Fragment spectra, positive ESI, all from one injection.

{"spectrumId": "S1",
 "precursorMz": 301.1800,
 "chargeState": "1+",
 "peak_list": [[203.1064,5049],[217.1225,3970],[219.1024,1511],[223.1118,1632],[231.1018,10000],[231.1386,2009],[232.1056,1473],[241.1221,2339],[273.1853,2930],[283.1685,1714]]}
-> The ion is C19H25O3+. Estimated probability 1.00. It comes off at 333 s.
Assigned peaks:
283.1685 = C19H23O2+
273.1853 = C18H25O2+
241.1221 = C16H17O2+
231.1386 = C15H19O2+
231.1018 = C14H15O3+
223.1118 = C16H15O+
219.1024 = C13H15O3+
217.1225 = C14H17O2+
203.1064 = C13H15O2+

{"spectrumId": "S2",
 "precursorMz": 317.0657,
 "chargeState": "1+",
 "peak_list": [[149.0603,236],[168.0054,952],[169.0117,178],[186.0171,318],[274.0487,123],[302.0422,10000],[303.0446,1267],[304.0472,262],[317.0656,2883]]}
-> The ion is C16H13O7+. Class: Flavonoids. Estimated probability 1.00. It comes off at 277 s.
Assigned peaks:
317.0656 = C16H13O7+ (precursor)
302.0422 = C15H10O7+•

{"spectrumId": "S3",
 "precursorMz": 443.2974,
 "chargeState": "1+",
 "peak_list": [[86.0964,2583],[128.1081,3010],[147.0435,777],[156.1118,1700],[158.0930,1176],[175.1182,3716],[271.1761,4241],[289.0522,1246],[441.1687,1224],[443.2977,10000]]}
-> Likely formula C20H38N6O5 ([M+H]+, ion C20H39N6O5+). Class: Polypeptides. Estimated probability 0.97. It comes off at 211 s.
Assigned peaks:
443.2977 = C20H39N6O5+ (precursor)
271.1761 = C12H23N4O3+
175.1182 = C6H15N4O2+
158.0930 = C6H12N3O2+
147.0435 = C9H7O2+
86.0964 = C5H12N+
Structure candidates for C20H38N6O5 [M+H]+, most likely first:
Leupeptin acid, CC(=O)NC(CC(C)C)C(=O)NC(CC(C)C)C(=O)NC(CCCN=C(N)N)C(=O)O 0.19
CCC(C)C(NC(C)=O)C(=O)NC(CC(C)C)C(=O)NC(CCCN=C(N)N)C(=O)O (in silico) 0.07
other 0.74

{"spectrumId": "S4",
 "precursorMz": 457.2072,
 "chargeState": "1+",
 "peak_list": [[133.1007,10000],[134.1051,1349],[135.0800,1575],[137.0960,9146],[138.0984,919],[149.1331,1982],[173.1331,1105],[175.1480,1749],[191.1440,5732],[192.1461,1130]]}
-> The ion is C22H33O10+. Class: Fatty Acyls. Estimated probability 0.98. It comes off at 261 s.
Assigned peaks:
191.1440 = C13H19O+
175.1480 = C13H19+
173.1331 = C13H17+
149.1331 = C11H17+
137.0960 = C9H13O+
135.0800 = C9H11O+
133.1007 = C10H13+

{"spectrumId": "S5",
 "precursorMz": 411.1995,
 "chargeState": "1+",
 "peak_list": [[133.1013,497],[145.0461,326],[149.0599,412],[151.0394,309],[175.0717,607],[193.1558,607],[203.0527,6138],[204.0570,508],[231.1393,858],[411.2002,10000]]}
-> Likely formula C19H32O8 ([M+Na]+, ion C19H32NaO8+). Estimated probability 0.95. It comes off at 225 s.
Assigned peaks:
411.2002 = C19H32NaO8+ (precursor)
203.0527 = C6H12NaO6+
193.1558 = C11H22NaO+
151.0394 = C8H7O3+
149.0599 = C9H9O2+
133.1013 = C10H13+

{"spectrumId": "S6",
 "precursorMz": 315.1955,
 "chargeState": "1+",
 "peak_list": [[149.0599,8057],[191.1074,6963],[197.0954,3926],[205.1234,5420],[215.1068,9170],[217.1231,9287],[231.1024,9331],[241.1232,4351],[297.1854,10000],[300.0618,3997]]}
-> The ion is C20H27O3+. Estimated probability 1.00. It comes off at 358 s.
Assigned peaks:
297.1854 = C20H25O2+
241.1232 = C16H17O2+
231.1024 = C14H15O3+
217.1231 = C14H17O2+
215.1068 = C14H15O2+
197.0954 = C14H13O+
191.1074 = C12H15O2+
149.0599 = C9H9O2+

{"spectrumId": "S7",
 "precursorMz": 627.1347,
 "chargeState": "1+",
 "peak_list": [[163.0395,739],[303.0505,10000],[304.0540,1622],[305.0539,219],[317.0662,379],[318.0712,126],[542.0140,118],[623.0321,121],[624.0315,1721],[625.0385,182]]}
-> The ion is C30H27O15+. Class: Flavonoids. Estimated probability 0.98. It comes off at 241 s.
Assigned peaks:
303.0505 = C15H11O7+
163.0395 = C9H7O3+

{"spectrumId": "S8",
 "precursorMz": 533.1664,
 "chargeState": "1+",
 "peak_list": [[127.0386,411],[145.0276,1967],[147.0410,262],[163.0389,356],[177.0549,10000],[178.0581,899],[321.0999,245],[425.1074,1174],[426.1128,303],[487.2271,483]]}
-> Likely formula C26H28O12 ([M+H]+, ion C26H29O12+). Class: Cinnamic acids and derivatives. Estimated probability 0.94. It comes off at 292 s.
Assigned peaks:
425.1074 = C19H21O11+
177.0549 = C10H9O3+
145.0276 = C9H5O2+
127.0386 = C6H7O3+

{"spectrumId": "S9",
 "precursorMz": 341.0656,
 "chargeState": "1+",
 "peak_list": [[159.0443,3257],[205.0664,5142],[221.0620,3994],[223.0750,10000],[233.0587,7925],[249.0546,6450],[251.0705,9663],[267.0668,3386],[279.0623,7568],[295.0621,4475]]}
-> The ion is C18H13O7+. Estimated probability 0.99. It comes off at 223 s.
Assigned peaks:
251.0705 = C16H11O3+
249.0546 = C16H9O3+
233.0587 = C16H9O2+
223.0750 = C15H11O2+
159.0443 = C10H7O2+
Structure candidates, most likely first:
Przewalskinic acid A, O=C(O)C=Cc1ccc(O)c2c1C(C(=O)O)C(c1ccc(O)c(O)c1)O2 as [M+H-H2O]+ 0.30
Salvianolic acid G, O=C(O)C1Cc2ccc(O)c3c2C(=Cc2ccc(O)c(O)c2O3)C1=O as [M+H]+ 0.07
O=C(O)C=Cc1ccc(O)c(O)c1C(=Cc1ccc(O)c(O)c1)C(=O)O as [M+H-H2O]+ 0.04
other 0.59

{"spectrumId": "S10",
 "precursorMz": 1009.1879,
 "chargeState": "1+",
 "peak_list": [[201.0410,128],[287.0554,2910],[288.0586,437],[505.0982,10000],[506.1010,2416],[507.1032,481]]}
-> The ion is C46H41O26+. Class: Flavonoids. Estimated probability 0.95. It comes off at 275 s.
Assigned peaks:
505.0982 = C23H21O13+
287.0554 = C15H11O6+

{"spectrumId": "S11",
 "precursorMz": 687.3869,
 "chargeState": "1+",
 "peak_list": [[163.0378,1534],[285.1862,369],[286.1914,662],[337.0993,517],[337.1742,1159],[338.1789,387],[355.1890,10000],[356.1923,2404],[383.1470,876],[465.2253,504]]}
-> The ion is C40H56NaO8+. Estimated probability 0.96. It comes off at 373 s.
Assigned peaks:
383.1470 = C20H24NaO6+

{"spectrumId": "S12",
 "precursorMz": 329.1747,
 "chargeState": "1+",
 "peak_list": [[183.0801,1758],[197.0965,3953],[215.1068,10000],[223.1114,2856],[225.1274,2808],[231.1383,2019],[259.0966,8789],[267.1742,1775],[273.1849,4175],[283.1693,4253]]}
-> The ion is C20H25O4+. Estimated probability 1.00. It comes off at 333 s.
Assigned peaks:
283.1693 = C19H23O2+
273.1849 = C18H25O2+
267.1742 = C19H23O+
259.0966 = C15H15O4+
231.1383 = C15H19O2+
225.1274 = C16H17O+
223.1114 = C16H15O+
215.1068 = C14H15O2+
197.0965 = C14H13O+
183.0801 = C13H11O+

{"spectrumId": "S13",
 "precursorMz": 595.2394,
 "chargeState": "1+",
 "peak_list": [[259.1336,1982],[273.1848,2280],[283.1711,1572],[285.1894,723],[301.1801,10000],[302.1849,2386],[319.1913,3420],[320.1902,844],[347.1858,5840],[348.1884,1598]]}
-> The ion is C29H39O13+. Estimated probability 0.95. It comes off at 317 s.
Assigned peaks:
347.1858 = C20H27O5+
319.1913 = C19H27O4+
301.1801 = C19H25O3+
273.1848 = C18H25O2+
259.1336 = C16H19O3+

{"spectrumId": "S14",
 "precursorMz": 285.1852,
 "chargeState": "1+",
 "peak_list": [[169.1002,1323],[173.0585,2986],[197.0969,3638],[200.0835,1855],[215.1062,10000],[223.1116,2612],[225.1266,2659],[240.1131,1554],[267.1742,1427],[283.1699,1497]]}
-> The ion is C19H25O2+. Estimated probability 0.99. It comes off at 345 s.
Assigned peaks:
267.1742 = C19H23O+
225.1266 = C16H17O+
223.1116 = C16H15O+
215.1062 = C14H15O2+
200.0835 = C13H12O2+•
197.0969 = C14H13O+
169.1002 = C13H13+

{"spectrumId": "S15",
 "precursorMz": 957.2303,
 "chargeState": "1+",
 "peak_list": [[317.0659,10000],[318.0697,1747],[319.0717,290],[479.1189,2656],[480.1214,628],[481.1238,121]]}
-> The ion is C44H45O24+. Class: Flavonoids. Estimated probability 0.97. It comes off at 236 s.
Assigned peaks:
479.1189 = C22H23O12+
317.0659 = C16H13O7+
Structure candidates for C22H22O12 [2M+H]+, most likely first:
Isorhamnetin-3-O-glucoside, COc1cc(-c2oc3cc(O)cc(O)c3c(=O)c2OC2OC(CO)C(O)C(O)C2O)ccc1O 0.09
Rhamnetin 3-galactoside, COc1cc(O)c2c(=O)c(OC3OC(CO)C(O)C(O)C3O)c(-c3ccc(O)c(O)c3)oc2c1 0.05
other 0.86

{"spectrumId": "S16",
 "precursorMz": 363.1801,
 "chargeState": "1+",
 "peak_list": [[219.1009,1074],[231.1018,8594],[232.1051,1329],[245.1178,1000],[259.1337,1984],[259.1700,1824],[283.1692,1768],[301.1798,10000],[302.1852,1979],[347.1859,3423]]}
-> Likely formula C20H26O6 ([M+H]+, ion C20H27O6+). Estimated probability 0.94. It comes off at 343 s.
Assigned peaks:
301.1798 = C19H25O3+
283.1692 = C19H23O2+
259.1700 = C17H23O2+
259.1337 = C16H19O3+
245.1178 = C15H17O3+
231.1018 = C14H15O3+
219.1009 = C13H15O3+

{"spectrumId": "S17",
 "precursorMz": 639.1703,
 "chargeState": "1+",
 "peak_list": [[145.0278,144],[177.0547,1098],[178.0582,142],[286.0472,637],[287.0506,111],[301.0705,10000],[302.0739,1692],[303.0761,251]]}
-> The ion is C32H31O14+. Class: Flavonoids. Estimated probability 0.99. It comes off at 280 s.
Assigned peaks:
301.0705 = C16H13O6+
177.0547 = C10H9O3+

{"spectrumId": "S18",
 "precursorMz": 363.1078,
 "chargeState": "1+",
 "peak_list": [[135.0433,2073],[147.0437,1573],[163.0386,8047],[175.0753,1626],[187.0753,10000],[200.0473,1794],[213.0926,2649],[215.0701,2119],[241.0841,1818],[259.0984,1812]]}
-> Likely formula C18H18O8 ([M+H]+, ion C18H19O8+). Estimated probability 0.91. It comes off at 260 s.
Assigned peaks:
215.0701 = C13H11O3+
200.0473 = C12H8O3+•
187.0753 = C12H11O2+
175.0753 = C11H11O2+
163.0386 = C9H7O3+
147.0437 = C9H7O2+
135.0433 = C8H7O2+

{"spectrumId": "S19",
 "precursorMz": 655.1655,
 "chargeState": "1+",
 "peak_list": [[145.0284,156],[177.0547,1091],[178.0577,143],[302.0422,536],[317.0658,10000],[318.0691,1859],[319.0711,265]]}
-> The ion is C32H31O15+. Class: Flavonoids. Estimated probability 1.00. It comes off at 268 s.
Assigned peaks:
317.0658 = C16H13O7+
177.0547 = C10H9O3+

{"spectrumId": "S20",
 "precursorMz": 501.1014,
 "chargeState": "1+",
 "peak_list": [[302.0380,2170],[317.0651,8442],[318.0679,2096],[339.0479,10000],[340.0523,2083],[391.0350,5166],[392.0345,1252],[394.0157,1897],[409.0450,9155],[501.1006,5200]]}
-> Likely formula C22H22O12 ([M+Na]+, ion C22H22NaO12+). Estimated probability 0.96. It comes off at 235 s.
Assigned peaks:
501.1006 = C22H22NaO12+ (precursor)
392.0345 = C15H13NaO11+•
339.0479 = C16H12NaO7+
317.0651 = C16H13O7+

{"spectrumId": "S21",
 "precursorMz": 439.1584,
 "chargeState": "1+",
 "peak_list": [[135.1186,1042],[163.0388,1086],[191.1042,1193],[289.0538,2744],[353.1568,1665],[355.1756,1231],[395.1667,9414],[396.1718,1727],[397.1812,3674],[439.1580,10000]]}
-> Likely formula C19H28O10 ([M+Na]+, ion C19H28NaO10+). Estimated probability 0.93. It comes off at 244 s.
Assigned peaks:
439.1580 = C19H28NaO10+ (precursor)
395.1667 = C18H28NaO8+
355.1756 = C18H27O7+
353.1568 = C16H26NaO7+
289.0538 = C9H14NaO9+
191.1042 = C10H16NaO2+
163.0388 = C9H7O3+

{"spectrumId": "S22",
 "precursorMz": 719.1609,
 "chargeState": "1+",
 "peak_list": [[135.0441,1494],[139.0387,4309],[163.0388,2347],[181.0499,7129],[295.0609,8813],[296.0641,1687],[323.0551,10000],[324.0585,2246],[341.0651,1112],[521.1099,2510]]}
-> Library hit: Salvianolic acid B; C36H30O16; [M+H]+; O=C(C=Cc1ccc(O)c2c1C(C(=O)OC(Cc1ccc(O)c(O)c1)C(=O)O)C(c1ccc(O)c(O)c1)O2)OC(Cc1ccc(O)c(O)c1)C(=O)O. Compound class: Phenylpropanoids and polyketides > 2-arylbenzofuran flavonoids. It comes off at 242 s.
Assigned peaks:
521.1099 = C27H21O11+
341.0651 = C18H13O7+
323.0551 = C18H11O6+
295.0609 = C17H11O5+
181.0499 = C9H9O4+
163.0388 = C9H7O3+ caffeoyl acylium
139.0387 = C7H7O3+
135.0441 = C8H7O2+

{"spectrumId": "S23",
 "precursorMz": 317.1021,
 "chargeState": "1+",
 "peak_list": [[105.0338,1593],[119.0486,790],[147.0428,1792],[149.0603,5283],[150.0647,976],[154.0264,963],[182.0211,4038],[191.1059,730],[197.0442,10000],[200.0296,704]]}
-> Likely formula C17H16O6 ([M+H]+, ion C17H17O6+). Estimated probability 0.96. It comes off at 322 s.
Assigned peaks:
197.0442 = C9H9O5+
182.0211 = C8H6O5+•
149.0603 = C9H9O2+
119.0486 = C8H7O+
105.0338 = C7H5O+

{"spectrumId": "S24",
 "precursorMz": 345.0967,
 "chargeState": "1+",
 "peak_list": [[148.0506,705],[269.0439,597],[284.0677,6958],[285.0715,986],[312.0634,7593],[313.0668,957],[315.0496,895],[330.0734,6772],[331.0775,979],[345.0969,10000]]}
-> Likely formula C18H16O7 ([M+H]+, ion C18H17O7+). Class: Flavonoids. Estimated probability 0.99. It comes off at 331 s.
Assigned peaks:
345.0969 = C18H17O7+ (precursor)
330.0734 = C17H14O7+•
315.0496 = C16H11O7+
312.0634 = C17H12O6+•
284.0677 = C16H12O5+•
269.0439 = C15H9O5+
Structure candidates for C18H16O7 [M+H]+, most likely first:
Cirsilineol, COc1cc(-c2cc(=O)c3c(O)c(OC)c(OC)cc3o2)ccc1O 0.50
Eupatorin, COc1ccc(-c2cc(=O)c3c(O)c(OC)c(OC)cc3o2)cc1O 0.31
other 0.19

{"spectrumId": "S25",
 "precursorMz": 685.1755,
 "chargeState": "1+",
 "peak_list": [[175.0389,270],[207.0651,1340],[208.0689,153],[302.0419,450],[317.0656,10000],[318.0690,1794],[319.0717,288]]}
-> The ion is C33H33O16+. Class: Flavonoids. Estimated probability 0.98. It comes off at 261 s.
Assigned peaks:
317.0656 = C16H13O7+
207.0651 = C11H11O4+

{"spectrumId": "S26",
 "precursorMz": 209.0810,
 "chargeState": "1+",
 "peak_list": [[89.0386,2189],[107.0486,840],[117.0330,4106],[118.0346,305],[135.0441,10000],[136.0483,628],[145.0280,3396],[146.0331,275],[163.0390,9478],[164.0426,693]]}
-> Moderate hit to Ethyl caffeate, CCOC(=O)C=Cc1ccc(O)c(O)c1; C11H12O4 as [M+H]+. The formula is firmer than the structure. Class: Phenylpropanoids and polyketides / Cinnamic acids and derivatives. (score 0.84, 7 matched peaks). It comes off at 277 s.
Assigned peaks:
163.0390 = C9H7O3+
145.0280 = C9H5O2+
135.0441 = C8H7O2+
117.0330 = C8H5O+
107.0486 = C7H7O+
89.0386 = C7H5+

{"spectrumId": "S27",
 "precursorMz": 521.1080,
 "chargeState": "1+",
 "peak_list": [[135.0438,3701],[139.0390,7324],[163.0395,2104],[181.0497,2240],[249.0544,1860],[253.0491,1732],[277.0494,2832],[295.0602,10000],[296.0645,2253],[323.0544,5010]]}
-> Likely formula C27H20O11 ([M+H]+, ion C27H21O11+). Estimated probability 0.97. It comes off at 238 s.
Assigned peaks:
323.0544 = C18H11O6+
295.0602 = C17H11O5+
277.0494 = C17H9O4+
253.0491 = C15H9O4+
249.0544 = C16H9O3+
181.0497 = C9H9O4+
163.0395 = C9H7O3+
139.0390 = C7H7O3+
135.0438 = C8H7O2+
Structure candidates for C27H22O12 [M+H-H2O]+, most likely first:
Lithospermic acid, O=C(C=Cc1ccc(O)c2c1C(C(=O)O)C(c1ccc(O)c(O)c1)O2)OC(Cc1ccc(O)c(O)c1)C(=O)O 0.09
O=C(O)C=Cc1ccc(O)c2c1C(C(=O)OC(Cc1ccc(O)c(O)c1)C(=O)O)C(c1ccc(O)c(O)c1)O2 0.08
other 0.83

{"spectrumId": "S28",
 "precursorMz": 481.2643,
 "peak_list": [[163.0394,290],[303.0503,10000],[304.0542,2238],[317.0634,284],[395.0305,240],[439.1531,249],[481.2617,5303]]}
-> No annotation. It comes off at 219 s.

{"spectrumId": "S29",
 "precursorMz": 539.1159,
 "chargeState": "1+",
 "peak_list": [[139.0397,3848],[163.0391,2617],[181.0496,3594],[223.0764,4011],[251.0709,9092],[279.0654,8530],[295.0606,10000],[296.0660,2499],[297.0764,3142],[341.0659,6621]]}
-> [M+H]+ of C27H22O12: Lithospermic acid, O=C(C=Cc1ccc(O)c2c1C(C(=O)O)C(c1ccc(O)c(O)c1)O2)OC(Cc1ccc(O)c(O)c1)C(=O)O, or an isomer much like it. Estimated probability 0.91. It comes off at 221 s.
Assigned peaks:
341.0659 = C18H13O7+
297.0764 = C17H13O5+
295.0606 = C17H11O5+
279.0654 = C17H11O4+
251.0709 = C16H11O3+
181.0496 = C9H9O4+
163.0391 = C9H7O3+
139.0397 = C7H7O3+
Structure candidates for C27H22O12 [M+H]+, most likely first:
Lithospermic acid, O=C(C=Cc1ccc(O)c2c1C(C(=O)O)C(c1ccc(O)c(O)c1)O2)OC(Cc1ccc(O)c(O)c1)C(=O)O 0.19
O=C(O)C=Cc1ccc(O)c2c1C(C(=O)OC(Cc1ccc(O)c(O)c1)C(=O)O)C(c1ccc(O)c(O)c1)O2 0.11
O=C(O)C=Cc1ccc(O)c(O)c1C(=Cc1ccc(O)c(O)c1)C(=O)OC(Cc1ccc(O)c(O)c1)C(=O)O 0.03
other 0.67

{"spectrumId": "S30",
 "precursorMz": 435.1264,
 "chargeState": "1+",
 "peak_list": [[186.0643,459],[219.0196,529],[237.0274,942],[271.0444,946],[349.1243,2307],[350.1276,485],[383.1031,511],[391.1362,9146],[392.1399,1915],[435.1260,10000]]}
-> Likely formula C19H24O10 ([M+Na]+, ion C19H24NaO10+). Estimated probability 0.98. It comes off at 270 s.
Assigned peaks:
435.1260 = C19H24NaO10+ (precursor)
391.1362 = C18H24NaO8+
349.1243 = C16H22NaO7+
271.0444 = C11H11O8+
Structure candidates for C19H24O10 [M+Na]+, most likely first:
C=CCc1ccc(OC2OC(COC(=O)CC(=O)O)C(O)C(O)C2O)c(OC)c1 0.34
other 0.66

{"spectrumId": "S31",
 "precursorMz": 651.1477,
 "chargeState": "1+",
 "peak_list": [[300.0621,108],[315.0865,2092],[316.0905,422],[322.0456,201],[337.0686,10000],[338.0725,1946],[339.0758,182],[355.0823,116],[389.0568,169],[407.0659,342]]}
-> The ion is C34H28NaO12+. Class: Isoflavonoids. Estimated probability 0.96. It comes off at 327 s.
Assigned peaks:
337.0686 = C17H14NaO6+
315.0865 = C17H15O6+

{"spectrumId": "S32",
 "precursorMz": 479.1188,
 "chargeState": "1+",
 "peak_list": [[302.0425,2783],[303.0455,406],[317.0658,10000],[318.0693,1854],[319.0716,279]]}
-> The ion is C22H23O12+. Class: Flavonoids. Estimated probability 1.00. It comes off at 237 s.
Assigned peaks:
317.0658 = C16H13O7+
302.0425 = C15H10O7+•

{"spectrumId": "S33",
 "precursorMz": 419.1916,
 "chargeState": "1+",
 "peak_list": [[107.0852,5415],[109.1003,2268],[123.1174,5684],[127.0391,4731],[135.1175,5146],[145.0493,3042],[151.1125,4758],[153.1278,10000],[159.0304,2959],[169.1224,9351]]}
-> The ion is C19H31O10+. Estimated probability 0.98. It comes off at 232 s.
Assigned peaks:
169.1224 = C10H17O2+
153.1278 = C10H17O+
151.1125 = C10H15O+
145.0493 = C6H9O4+
135.1175 = C10H15+
127.0391 = C6H7O3+
123.1174 = C9H15+
109.1003 = C8H13+
107.0852 = C8H11+
Structure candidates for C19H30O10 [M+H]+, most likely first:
CC(C)C1=CC(OC2OC(COC(=O)CC(=O)O)C(O)C(O)C2O)C(C)(O)CC1 0.06
CC(C)C1=C(OC2OC(COC(=O)CC(=O)O)C(O)C(O)C2O)CC(C)(O)CC1 0.05
other 0.89

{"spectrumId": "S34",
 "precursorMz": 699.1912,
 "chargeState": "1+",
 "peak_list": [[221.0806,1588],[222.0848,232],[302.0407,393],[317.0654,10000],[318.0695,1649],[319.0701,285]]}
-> The ion is C34H35O16+. Class: Flavonoids. Estimated probability 0.95. It comes off at 283 s.
Assigned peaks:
317.0654 = C16H13O7+
221.0806 = C12H13O4+

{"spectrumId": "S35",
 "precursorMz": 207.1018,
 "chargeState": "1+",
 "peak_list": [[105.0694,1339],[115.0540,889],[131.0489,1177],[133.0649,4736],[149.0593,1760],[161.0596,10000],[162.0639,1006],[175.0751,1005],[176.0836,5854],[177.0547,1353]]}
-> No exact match. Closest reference: 3,4,5-Trimethoxycinnamic acid, COc1cc(C=CC(=O)O)cc(OC)c1OC ([M+H-H2O]+ 221.0808), shifted by -13.9793 (+H2 -O). Ion formula C12H15O3+. The scaffold is a hypothesis. It comes off at 254 s.
Assigned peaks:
177.0547 = C10H9O3+
176.0836 = C11H12O2+•
175.0751 = C11H11O2+
161.0596 = C10H9O2+
149.0593 = C9H9O2+
133.0649 = C9H9O+
131.0489 = C9H7O+
115.0540 = C9H7+
105.0694 = C8H9+

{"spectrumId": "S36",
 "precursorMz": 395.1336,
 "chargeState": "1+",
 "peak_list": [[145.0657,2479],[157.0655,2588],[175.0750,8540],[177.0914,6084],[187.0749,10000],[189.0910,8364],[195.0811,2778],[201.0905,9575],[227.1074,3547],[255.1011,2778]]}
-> Likely formula C19H22O9 ([M+H]+, ion C19H23O9+). Estimated probability 0.92. It comes off at 270 s.
Assigned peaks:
255.1011 = C16H15O3+
227.1074 = C15H15O2+
201.0905 = C13H13O2+
195.0811 = C14H11O+
189.0910 = C12H13O2+
187.0749 = C12H11O2+
177.0914 = C11H13O2+
175.0750 = C11H11O2+
157.0655 = C11H9O+
145.0657 = C10H9O+

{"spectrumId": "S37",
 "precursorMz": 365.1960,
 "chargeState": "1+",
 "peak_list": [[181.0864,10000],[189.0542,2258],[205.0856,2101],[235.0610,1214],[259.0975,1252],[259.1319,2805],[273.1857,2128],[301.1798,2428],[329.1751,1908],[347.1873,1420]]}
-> Likely formula C20H28O6 ([M+H]+, ion C20H29O6+). Estimated probability 0.94. It comes off at 375 s.
Assigned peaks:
329.1751 = C20H25O4+
301.1798 = C19H25O3+
273.1857 = C18H25O2+
259.1319 = C16H19O3+
235.0610 = C12H11O5+
205.0856 = C12H13O3+
189.0542 = C11H9O3+
181.0864 = C10H13O3+

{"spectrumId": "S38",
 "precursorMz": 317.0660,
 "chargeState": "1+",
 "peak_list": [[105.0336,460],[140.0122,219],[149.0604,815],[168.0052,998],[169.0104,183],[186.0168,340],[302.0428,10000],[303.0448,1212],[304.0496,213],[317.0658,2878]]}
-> The ion is C16H13O7+. Class: Flavonoids. May be an in-source fragment. Estimated probability 1.00. It comes off at 235 s.
Assigned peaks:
317.0658 = C16H13O7+ (precursor)
302.0428 = C15H10O7+•
149.0604 = C9H9O2+
105.0336 = C7H5O+

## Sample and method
Source given for the study: food metagenome
Instrument: maXis
Food type: Rosemary
Material: rosemary
Setting: food
Method: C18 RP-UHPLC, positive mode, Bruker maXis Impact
Extract: ethanol
Title: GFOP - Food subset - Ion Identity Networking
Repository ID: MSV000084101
